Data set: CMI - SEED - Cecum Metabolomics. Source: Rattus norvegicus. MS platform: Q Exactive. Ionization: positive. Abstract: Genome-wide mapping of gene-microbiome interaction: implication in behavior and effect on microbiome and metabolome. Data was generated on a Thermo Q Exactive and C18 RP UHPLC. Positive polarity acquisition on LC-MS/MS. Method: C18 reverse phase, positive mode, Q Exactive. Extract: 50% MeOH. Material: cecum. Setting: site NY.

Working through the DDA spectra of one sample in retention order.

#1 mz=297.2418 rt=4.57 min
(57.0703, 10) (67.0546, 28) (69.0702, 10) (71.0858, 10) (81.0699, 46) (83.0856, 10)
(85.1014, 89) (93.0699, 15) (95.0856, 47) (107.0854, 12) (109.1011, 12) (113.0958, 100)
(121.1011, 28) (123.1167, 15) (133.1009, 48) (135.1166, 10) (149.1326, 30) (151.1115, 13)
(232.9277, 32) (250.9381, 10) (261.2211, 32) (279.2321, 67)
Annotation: Ion formula C18H33O3+; adduct and structure open.
Peaks:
- 279.2321 C18H31O2+
- 261.2211 C18H29O+
- 151.1115 C10H15O+
- 149.1326 C11H17+
- 135.1166 C10H15+
- 133.1009 C10H13+
- 123.1167 C9H15+
- 121.1011 C9H13+
- 113.0958 C7H13O+
- 109.1011 C8H13+
- 107.0854 C8H11+
- 95.0856 C7H11+
- 93.0699 C7H9+
- 85.1014 C6H13+
- 83.0856 C6H11+
- 81.0699 C6H9+
- 71.0858 C5H11+
- 69.0702 C5H9+
- 67.0546 C5H7+
- 57.0703 C4H9+

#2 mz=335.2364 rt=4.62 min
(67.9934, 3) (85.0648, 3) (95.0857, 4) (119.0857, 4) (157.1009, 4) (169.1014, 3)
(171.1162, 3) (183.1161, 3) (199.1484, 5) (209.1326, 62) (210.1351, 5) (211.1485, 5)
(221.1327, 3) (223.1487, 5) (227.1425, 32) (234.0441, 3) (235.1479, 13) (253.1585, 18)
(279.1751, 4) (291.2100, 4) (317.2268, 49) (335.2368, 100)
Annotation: Best ion formula, uncertain: C24H31O+.
Peaks:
- 335.2368 C24H31O+ (precursor)
- 317.2268 C24H29+
- 291.2100 C22H27+
- 279.1751 C20H23O+
- 253.1585 C18H21O+
- 235.1479 C18H19+
- 227.1425 C16H19O+
- 223.1487 C17H19+
- 221.1327 C17H17+
- 211.1485 C16H19+
- 209.1326 C16H17+
- 199.1484 C15H19+
- 183.1161 C14H15+
- 171.1162 C13H15+
- 169.1014 C13H13+
- 157.1009 C12H13+
- 119.0857 C9H11+
- 95.0857 C7H11+
- 85.0648 C5H9O+

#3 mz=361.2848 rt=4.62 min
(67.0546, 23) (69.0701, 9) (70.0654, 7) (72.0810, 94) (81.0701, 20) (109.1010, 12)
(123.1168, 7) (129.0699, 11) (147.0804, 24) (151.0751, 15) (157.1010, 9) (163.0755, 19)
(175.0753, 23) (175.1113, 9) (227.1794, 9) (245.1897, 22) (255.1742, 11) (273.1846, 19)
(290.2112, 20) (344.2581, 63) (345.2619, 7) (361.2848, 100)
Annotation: Ion formula C22H37N2O2+; adduct and structure open.
Peaks:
- 361.2848 C22H37N2O2+ (precursor)
- 344.2581 C22H34NO2+
- 290.2112 C18H28NO2+
- 273.1846 C18H25O2+
- 245.1897 C17H25O+
- 227.1794 C17H23+
- 175.1113 C12H15O+
- 175.0753 C11H11O2+
- 163.0755 C10H11O2+
- 157.1010 C12H13+
- 151.0751 C9H11O2+
- 147.0804 C10H11O+
- 129.0699 C10H9+
- 123.1168 C9H15+
- 109.1010 C8H13+
- 81.0701 C6H9+
- 72.0810 C4H10N+
- 70.0654 C4H8N+
- 69.0701 C5H9+
- 67.0546 C5H7+

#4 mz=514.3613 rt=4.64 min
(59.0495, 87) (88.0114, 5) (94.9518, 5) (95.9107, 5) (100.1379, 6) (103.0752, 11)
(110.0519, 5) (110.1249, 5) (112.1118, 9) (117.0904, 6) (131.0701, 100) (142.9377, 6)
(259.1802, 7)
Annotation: C24H52NO10+; most likely C24H48O10 as [M+NH4]+. No structure assigned.
Ranked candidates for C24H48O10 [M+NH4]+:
- CC(O)COC(C)COC(C)COC(C)COC(C)COC(C)COC(C)COC(C)C(=O)O (in silico) (16%)
- CC(O)COC(C)COC(C)COC(C)C(=O)OC(C)COC(C)COC(C)COC(C)CO (8%)
- CC(O)COC(C)COC(C)COC(C)COC(C)COC(C)COC(C)COCCC(=O)O (4%)
- none of these (72%)
Peaks:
- 131.0701 C6H11O3+
- 117.0904 C6H13O2+
- 103.0752 C5H11O2+
- 59.0495 C3H7O+

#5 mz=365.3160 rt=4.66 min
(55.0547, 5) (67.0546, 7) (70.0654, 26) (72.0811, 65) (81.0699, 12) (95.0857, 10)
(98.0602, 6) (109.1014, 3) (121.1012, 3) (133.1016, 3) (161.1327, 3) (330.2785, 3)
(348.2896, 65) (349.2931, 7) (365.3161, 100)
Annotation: Ion formula C22H41N2O2+; adduct and structure open.
Peaks:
- 365.3161 C22H41N2O2+ (precursor)
- 348.2896 C22H38NO2+
- 330.2785 C22H36NO+
- 161.1327 C12H17+
- 133.1016 C10H13+
- 121.1012 C9H13+
- 109.1014 C8H13+
- 98.0602 C5H8NO+
- 95.0857 C7H11+
- 81.0699 C6H9+
- 72.0811 C4H10N+
- 70.0654 C4H8N+
- 67.0546 C5H7+
- 55.0547 C4H7+

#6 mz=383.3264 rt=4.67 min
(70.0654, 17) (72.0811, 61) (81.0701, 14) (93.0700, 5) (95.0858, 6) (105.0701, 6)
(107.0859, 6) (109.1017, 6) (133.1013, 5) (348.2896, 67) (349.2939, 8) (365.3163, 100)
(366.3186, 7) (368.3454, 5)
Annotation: C22H43N2O3+; most likely C22H42N2O3 as [M+H]+. No structure assigned.
Peaks:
- 365.3163 C22H41N2O2+
- 348.2896 C22H38NO2+
- 133.1013 C10H13+
- 109.1017 C8H13+
- 107.0859 C8H11+
- 105.0701 C8H9+
- 95.0858 C7H11+
- 93.0700 C7H9+
- 81.0701 C6H9+
- 72.0811 C4H10N+
- 70.0654 C4H8N+

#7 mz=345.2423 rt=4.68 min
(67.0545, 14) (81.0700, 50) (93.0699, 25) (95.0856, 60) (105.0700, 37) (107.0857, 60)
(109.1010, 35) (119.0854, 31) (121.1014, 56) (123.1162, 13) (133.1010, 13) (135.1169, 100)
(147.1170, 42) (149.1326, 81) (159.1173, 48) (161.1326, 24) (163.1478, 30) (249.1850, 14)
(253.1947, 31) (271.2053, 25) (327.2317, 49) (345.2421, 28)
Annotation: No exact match. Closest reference: 5-hydroxyviscida-3,14-dien-16-oic acid, CC(=CCCC(C)C1CCC(C)C12CC=C(C)C(O)C2)C(=O)O ([M+H-H2O]+ 303.2319), shifted by +42.0106 (+C2H2O). That gives C22H33O3+. The formula is firmer than the structure.
Peaks:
- 345.2421 C22H33O3+ (precursor)
- 327.2317 C22H31O2+
- 271.2053 C19H27O+
- 163.1478 C12H19+
- 161.1326 C12H17+
- 159.1173 C12H15+
- 149.1326 C11H17+
- 147.1170 C11H15+
- 135.1169 C10H15+
- 133.1010 C10H13+
- 123.1162 C9H15+
- 121.1014 C9H13+
- 119.0854 C9H11+
- 109.1010 C8H13+
- 107.0857 C8H11+
- 105.0700 C8H9+
- 95.0856 C7H11+
- 93.0699 C7H9+
- 81.0700 C6H9+
- 67.0545 C5H7+

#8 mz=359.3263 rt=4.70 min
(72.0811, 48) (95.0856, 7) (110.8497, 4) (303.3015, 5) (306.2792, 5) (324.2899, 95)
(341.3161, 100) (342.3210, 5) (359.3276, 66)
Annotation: C20H43N2O3+; most likely C20H42N2O3 as [M+H]+. No structure assigned.
Ranked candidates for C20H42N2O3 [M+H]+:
- NCCCCNC(=O)CCCCCCCCC(O)CCCCCCO (in silico) (9%)
- NCCCCNC(=O)CCCCCCCC(O)CCCCCCCO (in silico) (7%)
- none of these (84%)
Peaks:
- 359.3276 C20H43N2O3+ (precursor)
- 341.3161 C20H41N2O2+
- 324.2899 C20H38NO2+
- 306.2792 C20H36NO+
- 303.3015 C17H39N2O2+
- 95.0856 C7H11+
- 72.0811 C4H10N+

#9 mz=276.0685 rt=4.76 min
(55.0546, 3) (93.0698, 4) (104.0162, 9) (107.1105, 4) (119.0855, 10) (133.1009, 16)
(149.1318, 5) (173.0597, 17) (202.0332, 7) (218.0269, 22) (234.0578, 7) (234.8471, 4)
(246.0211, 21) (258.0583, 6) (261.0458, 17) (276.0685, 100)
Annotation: C14H14NO3S+; most likely C14H13NO3S as [M+H]+. No structure assigned.
Peaks:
- 276.0685 C14H14NO3S+ (precursor)
- 261.0458 C13H11NO3S+•
- 258.0583 C14H12NO2S+
- 246.0211 C12H8NO3S+
- 234.0578 C12H12NO2S+
- 218.0269 C11H8NO2S+
- 173.0597 C11H9O2+
- 119.0855 C9H11+
- 104.0162 C3H6NOS+
- 93.0698 C7H9+
- 55.0546 C4H7+

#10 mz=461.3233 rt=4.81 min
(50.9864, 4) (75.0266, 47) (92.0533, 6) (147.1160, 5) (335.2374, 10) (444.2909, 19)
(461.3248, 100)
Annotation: Unassigned.

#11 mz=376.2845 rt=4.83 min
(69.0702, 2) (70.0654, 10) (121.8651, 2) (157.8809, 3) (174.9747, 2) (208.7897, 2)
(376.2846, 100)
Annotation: Ion formula C23H38NO3+; adduct and structure open.
Ranked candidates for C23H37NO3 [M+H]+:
- CC1CCC(C(C)C)C(OC2OC(=O)C3=CCC(C)(C)N4CCCC4C32)C1 (16%)
- CC1CCC(C(C)C)C(OC2OC(=O)C3C=CC(C)(C)N4CCCC4C23)C1 (11%)
- none of these (73%)
Peaks:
- 376.2846 C23H38NO3+ (precursor)
- 70.0654 C4H8N+
- 69.0702 C5H9+

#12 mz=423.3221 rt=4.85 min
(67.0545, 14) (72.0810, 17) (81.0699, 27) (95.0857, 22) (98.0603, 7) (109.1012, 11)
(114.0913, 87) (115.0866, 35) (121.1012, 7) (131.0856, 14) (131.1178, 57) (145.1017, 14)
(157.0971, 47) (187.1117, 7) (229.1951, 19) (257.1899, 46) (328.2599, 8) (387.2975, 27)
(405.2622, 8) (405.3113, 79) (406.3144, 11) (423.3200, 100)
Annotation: C24H43N2O4+; most likely C24H42N2O4 as [M+H]+. No structure assigned.
Peaks:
- 423.3200 C24H43N2O4+ (precursor)
- 405.3113 C24H41N2O3+
- 229.1951 C17H25+
- 187.1117 C13H15O+
- 157.0971 C7H13N2O2+
- 145.1017 C11H13+
- 131.1178 C6H15N2O+
- 131.0856 C10H11+
- 121.1012 C9H13+
- 115.0866 C5H11N2O+
- 114.0913 C6H12NO+
- 109.1012 C8H13+
- 98.0603 C5H8NO+
- 95.0857 C7H11+
- 81.0699 C6H9+
- 72.0810 C4H10N+
- 67.0545 C5H7+

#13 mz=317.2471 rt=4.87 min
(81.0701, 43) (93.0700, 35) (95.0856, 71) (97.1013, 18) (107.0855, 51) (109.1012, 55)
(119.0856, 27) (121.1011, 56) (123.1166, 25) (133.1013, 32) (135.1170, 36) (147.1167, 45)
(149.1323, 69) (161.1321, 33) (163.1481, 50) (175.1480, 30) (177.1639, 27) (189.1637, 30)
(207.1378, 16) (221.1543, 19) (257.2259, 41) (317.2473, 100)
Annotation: Level 3: related to the [M+H-H2O]+ ion of Lithocholic acid, CC(CCC(=O)O)C1CCC2C3CCC4CC(O)CCC4(C)C3CCC12C, with -C3H6 (-42.0470 Da). That gives C21H33O2+. The formula is firmer than the structure.
Peaks:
- 317.2473 C21H33O2+ (precursor)
- 207.1378 C13H19O2+
- 189.1637 C14H21+
- 177.1639 C13H21+
- 175.1480 C13H19+
- 163.1481 C12H19+
- 161.1321 C12H17+
- 149.1323 C11H17+
- 147.1167 C11H15+
- 135.1170 C10H15+
- 133.1013 C10H13+
- 123.1166 C9H15+
- 121.1011 C9H13+
- 119.0856 C9H11+
- 109.1012 C8H13+
- 107.0855 C8H11+
- 97.1013 C7H13+
- 95.0856 C7H11+
- 93.0700 C7H9+
- 81.0701 C6H9+

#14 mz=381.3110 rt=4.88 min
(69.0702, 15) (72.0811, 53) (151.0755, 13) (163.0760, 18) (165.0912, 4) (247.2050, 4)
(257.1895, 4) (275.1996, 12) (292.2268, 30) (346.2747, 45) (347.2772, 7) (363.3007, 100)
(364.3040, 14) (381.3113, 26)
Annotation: C22H41N2O3+; most likely C22H40N2O3 as [M+H]+. No structure assigned.
Peaks:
- 381.3113 C22H41N2O3+ (precursor)
- 363.3007 C22H39N2O2+
- 346.2747 C22H36NO2+
- 292.2268 C18H30NO2+
- 247.2050 C17H27O+
- 165.0912 C10H13O2+
- 163.0760 C10H11O2+
- 151.0755 C9H11O2+
- 72.0811 C4H10N+
- 69.0702 C5H9+

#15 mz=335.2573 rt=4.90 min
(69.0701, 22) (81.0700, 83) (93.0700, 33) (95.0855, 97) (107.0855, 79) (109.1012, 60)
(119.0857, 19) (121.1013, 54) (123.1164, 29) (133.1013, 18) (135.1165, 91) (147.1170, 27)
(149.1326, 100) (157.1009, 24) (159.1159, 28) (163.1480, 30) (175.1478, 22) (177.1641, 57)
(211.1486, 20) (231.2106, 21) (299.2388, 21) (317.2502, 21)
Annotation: Ion formula C21H35O3+; adduct and structure open.
Peaks:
- 231.2106 C17H27+
- 177.1641 C13H21+
- 175.1478 C13H19+
- 163.1480 C12H19+
- 159.1159 C12H15+
- 157.1009 C12H13+
- 149.1326 C11H17+
- 147.1170 C11H15+
- 135.1165 C10H15+
- 133.1013 C10H13+
- 123.1164 C9H15+
- 121.1013 C9H13+
- 119.0857 C9H11+
- 109.1012 C8H13+
- 107.0855 C8H11+
- 95.0855 C7H11+
- 93.0700 C7H9+
- 81.0700 C6H9+
- 69.0701 C5H9+

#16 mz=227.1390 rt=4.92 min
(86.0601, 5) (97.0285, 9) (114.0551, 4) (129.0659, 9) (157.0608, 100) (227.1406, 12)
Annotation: C11H19N2O3+; most likely C11H18N2O3 as [M+H]+. No structure assigned. Class: Azolidines.
Ranked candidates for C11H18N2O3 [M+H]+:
- pentobarbital, CCCC(C)C1(CC)C(=O)NC(=O)NC1=O (30%)
- 5-ethyl-5-pentan-3-yl-1,3-diazinane-2,4,6-trione, CCC(CC)C1(CC)C(=O)NC(=O)NC1=O (7%)
- Amobarbital, CCC1(CCC(C)C)C(=O)N=C(O)NC1=O (4%)
- 5-ethyl-5-(2-methylbutan-2-yl)-1,3-diazinane-2,4,6-trione, CCC(C)(C)C1(CC)C(=O)NC(=O)NC1=O (3%)
- none of these (56%)
Peaks:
- 227.1406 C11H19N2O3+ (precursor)
- 157.0608 C6H9N2O3+
- 129.0659 C5H9N2O2+
- 114.0551 C5H8NO2+
- 97.0285 C5H5O2+
- 86.0601 C4H8NO+

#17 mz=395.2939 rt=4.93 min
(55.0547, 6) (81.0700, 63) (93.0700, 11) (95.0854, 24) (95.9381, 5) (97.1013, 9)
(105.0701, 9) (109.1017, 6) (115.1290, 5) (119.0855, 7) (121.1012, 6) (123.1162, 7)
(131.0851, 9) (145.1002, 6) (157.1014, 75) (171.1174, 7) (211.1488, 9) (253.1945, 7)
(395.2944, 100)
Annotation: Ion formula C27H39O2+; adduct and structure open.
Peaks:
- 395.2944 C27H39O2+ (precursor)
- 253.1945 C19H25+
- 211.1488 C16H19+
- 171.1174 C13H15+
- 157.1014 C12H13+
- 145.1002 C11H13+
- 131.0851 C10H11+
- 123.1162 C9H15+
- 121.1012 C9H13+
- 119.0855 C9H11+
- 109.1017 C8H13+
- 105.0701 C8H9+
- 97.1013 C7H13+
- 95.0854 C7H11+
- 93.0700 C7H9+
- 81.0700 C6H9+
- 55.0547 C4H7+

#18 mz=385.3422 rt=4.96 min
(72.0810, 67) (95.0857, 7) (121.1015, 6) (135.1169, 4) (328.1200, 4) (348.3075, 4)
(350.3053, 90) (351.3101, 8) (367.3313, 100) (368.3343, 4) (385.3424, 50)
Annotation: C22H45N2O3+; most likely C22H44N2O3 as [M+H]+. No structure assigned.
Peaks:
- 385.3424 C22H45N2O3+ (precursor)
- 367.3313 C22H43N2O2+
- 350.3053 C22H40NO2+
- 135.1169 C10H15+
- 121.1015 C9H13+
- 95.0857 C7H11+
- 72.0810 C4H10N+

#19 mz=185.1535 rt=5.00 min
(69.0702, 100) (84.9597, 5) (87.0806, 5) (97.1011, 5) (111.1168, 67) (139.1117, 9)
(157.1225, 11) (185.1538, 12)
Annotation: Ion formula C11H21O2+; adduct and structure open.
Peaks:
- 185.1538 C11H21O2+ (precursor)
- 157.1225 C9H17O2+
- 139.1117 C9H15O+
- 111.1168 C8H15+
- 97.1011 C7H13+
- 87.0806 C5H11O+
- 69.0702 C5H9+

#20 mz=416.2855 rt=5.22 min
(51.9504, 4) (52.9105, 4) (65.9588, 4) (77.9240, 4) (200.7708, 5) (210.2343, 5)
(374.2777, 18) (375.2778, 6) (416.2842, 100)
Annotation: Unassigned.

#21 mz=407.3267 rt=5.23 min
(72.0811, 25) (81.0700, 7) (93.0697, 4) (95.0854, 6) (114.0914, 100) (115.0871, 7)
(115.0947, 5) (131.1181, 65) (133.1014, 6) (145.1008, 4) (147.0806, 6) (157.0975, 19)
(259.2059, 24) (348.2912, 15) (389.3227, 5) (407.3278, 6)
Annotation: Ion formula C24H43N2O3+; adduct and structure open.
Peaks:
- 407.3278 C24H43N2O3+ (precursor)
- 348.2912 C22H38NO2+
- 259.2059 C18H27O+
- 157.0975 C7H13N2O2+
- 147.0806 C10H11O+
- 145.1008 C11H13+
- 133.1014 C10H13+
- 131.1181 C6H15N2O+
- 115.0871 C5H11N2O+
- 114.0914 C6H12NO+
- 95.0854 C7H11+
- 93.0697 C7H9+
- 81.0700 C6H9+
- 72.0811 C4H10N+

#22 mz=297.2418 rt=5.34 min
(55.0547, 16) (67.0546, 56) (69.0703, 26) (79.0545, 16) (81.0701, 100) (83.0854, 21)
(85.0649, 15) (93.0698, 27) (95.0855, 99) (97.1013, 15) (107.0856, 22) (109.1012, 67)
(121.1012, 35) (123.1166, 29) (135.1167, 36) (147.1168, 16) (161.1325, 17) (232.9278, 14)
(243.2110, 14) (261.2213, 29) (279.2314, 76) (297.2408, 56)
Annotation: Ion formula C18H33O3+; adduct and structure open.
Peaks:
- 297.2408 C18H33O3+ (precursor)
- 279.2314 C18H31O2+
- 261.2213 C18H29O+
- 243.2110 C18H27+
- 161.1325 C12H17+
- 147.1168 C11H15+
- 135.1167 C10H15+
- 123.1166 C9H15+
- 121.1012 C9H13+
- 109.1012 C8H13+
- 107.0856 C8H11+
- 97.1013 C7H13+
- 95.0855 C7H11+
- 93.0698 C7H9+
- 85.0649 C5H9O+
- 83.0854 C6H11+
- 81.0701 C6H9+
- 79.0545 C6H7+
- 69.0703 C5H9+
- 67.0546 C5H7+
- 55.0547 C4H7+

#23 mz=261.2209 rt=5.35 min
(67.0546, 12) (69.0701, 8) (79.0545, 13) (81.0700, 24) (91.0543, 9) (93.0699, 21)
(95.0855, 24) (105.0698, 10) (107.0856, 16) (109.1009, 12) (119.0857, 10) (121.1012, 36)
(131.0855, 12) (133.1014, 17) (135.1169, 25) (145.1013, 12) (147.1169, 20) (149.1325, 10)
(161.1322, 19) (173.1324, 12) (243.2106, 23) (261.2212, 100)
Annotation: Ion formula C18H29O+; adduct and structure open.
Peaks:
- 261.2212 C18H29O+ (precursor)
- 243.2106 C18H27+
- 173.1324 C13H17+
- 161.1322 C12H17+
- 149.1325 C11H17+
- 147.1169 C11H15+
- 145.1013 C11H13+
- 135.1169 C10H15+
- 133.1014 C10H13+
- 131.0855 C10H11+
- 121.1012 C9H13+
- 119.0857 C9H11+
- 109.1009 C8H13+
- 107.0856 C8H11+
- 105.0698 C8H9+
- 95.0855 C7H11+
- 93.0699 C7H9+
- 91.0543 C7H7+
- 81.0700 C6H9+
- 79.0545 C6H7+
- 69.0701 C5H9+
- 67.0546 C5H7+

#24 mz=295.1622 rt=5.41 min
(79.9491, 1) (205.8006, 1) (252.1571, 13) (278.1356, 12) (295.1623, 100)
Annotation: Ion formula C13H24N2NaO4+; adduct and structure open.
Peaks:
- 295.1623 C13H24N2NaO4+ (precursor)
- 278.1356 C13H21NNaO4+
- 252.1571 C12H23NNaO3+

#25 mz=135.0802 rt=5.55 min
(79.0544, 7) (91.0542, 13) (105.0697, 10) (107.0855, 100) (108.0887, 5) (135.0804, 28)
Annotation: Ion formula C9H11O+; adduct and structure open.
Peaks:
- 135.0804 C9H11O+ (precursor)
- 107.0855 C8H11+
- 105.0697 C8H9+
- 91.0542 C7H7+
- 79.0544 C6H7+
